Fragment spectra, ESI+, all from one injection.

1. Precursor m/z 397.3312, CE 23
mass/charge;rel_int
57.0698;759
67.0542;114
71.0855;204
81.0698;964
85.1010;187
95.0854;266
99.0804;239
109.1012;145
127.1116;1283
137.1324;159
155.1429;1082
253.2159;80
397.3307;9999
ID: Ion formula C24H45O4+; adduct and structure open. Possibly formed in the source. Estimated probability 0.99. Retention 6.8 min.

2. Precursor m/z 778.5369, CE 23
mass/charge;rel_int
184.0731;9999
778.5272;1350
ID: [M+H]+ of PC 36:6, C44H76NO8P (rule-based lipid annotation). Retention 6.8 min.

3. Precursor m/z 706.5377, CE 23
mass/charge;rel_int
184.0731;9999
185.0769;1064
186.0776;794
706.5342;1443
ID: Likely formula C38H76NO8P ([M+H]+, ion C38H77NO8P+). Class: Glycerophospholipids. Estimated probability 0.97. Retention 6.8 min.

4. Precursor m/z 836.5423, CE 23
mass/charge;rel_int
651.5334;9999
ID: Level 3: PS 40:6 | C46H78NO10P | [M+H]+. Only the total of carbons and double bonds is known. Retention 6.8 min.

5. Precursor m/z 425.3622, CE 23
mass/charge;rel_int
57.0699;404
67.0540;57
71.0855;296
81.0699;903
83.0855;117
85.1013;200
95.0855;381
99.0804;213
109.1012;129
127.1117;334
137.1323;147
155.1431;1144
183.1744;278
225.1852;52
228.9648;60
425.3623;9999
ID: Ion formula C26H49O4+; adduct and structure open. Possibly formed in the source. Estimated probability 1.00. Retention 6.8 min.

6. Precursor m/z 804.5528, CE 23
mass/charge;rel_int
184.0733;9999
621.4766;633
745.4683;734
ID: phosphatidylcholine; PC 38:7; C46H78NO8P; [M+H]+. Retention 6.9 min.

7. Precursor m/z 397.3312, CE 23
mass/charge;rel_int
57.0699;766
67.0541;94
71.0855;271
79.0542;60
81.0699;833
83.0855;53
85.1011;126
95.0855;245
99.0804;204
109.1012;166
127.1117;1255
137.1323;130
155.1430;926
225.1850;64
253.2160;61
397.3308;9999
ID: Main product ions: 155.1430 C10H19O+, 127.1117 C8H15O+, 95.0855 C7H11+, 81.0699 C6H9+, 71.0855 C5H11+, 57.0699 C4H9+. Ion formula C24H45O4+; adduct and structure open. Class: Fatty Acyls. Possibly formed in the source. Estimated probability 0.99. Retention 6.9 min.

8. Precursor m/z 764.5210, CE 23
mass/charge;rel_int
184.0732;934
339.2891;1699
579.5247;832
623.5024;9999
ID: Main product ions: 339.2891 C21H39O3+, 184.0732 C5H15NO4P+. Ion formula C43H75NO8P+; adduct and structure open. Estimated probability 0.98. Retention 7.0 min.

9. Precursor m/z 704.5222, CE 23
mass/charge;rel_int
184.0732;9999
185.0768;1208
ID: Likely formula C38H74NO8P ([M+H]+, ion C38H75NO8P+). Estimated probability 0.99. Retention 7.0 min.

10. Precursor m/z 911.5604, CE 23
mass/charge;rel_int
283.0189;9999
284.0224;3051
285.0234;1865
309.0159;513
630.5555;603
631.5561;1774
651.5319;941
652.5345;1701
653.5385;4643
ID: Likely formula C47H85O13P ([M+Na]+, ion C47H85NaO13P+). Class: Glycerophospholipids. Estimated probability 0.92. Retention 7.0 min.

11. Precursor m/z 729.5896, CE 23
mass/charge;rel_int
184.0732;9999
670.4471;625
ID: [M+H]+ of SM 36:2;O2, C41H81N2O6P. Estimated probability 0.97. Retention 7.1 min.

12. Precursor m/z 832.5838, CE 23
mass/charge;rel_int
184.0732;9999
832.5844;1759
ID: Likely formula C48H82NO8P ([M+H]+, ion C48H83NO8P+). Class: Glycerophospholipids. Estimated probability 0.98. Retention 7.2 min.

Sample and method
Sample origin: Homo sapiens
Mass spectrometer: Thermo Orbitrap Exploris 240
Run details: time: 48 hours post infection; treatment: mock infection; material: cultured fibroblast cells; strain: HFF-hTERT fibroblasts; sample source: Primary human fibroblast cells (HFF)
Study: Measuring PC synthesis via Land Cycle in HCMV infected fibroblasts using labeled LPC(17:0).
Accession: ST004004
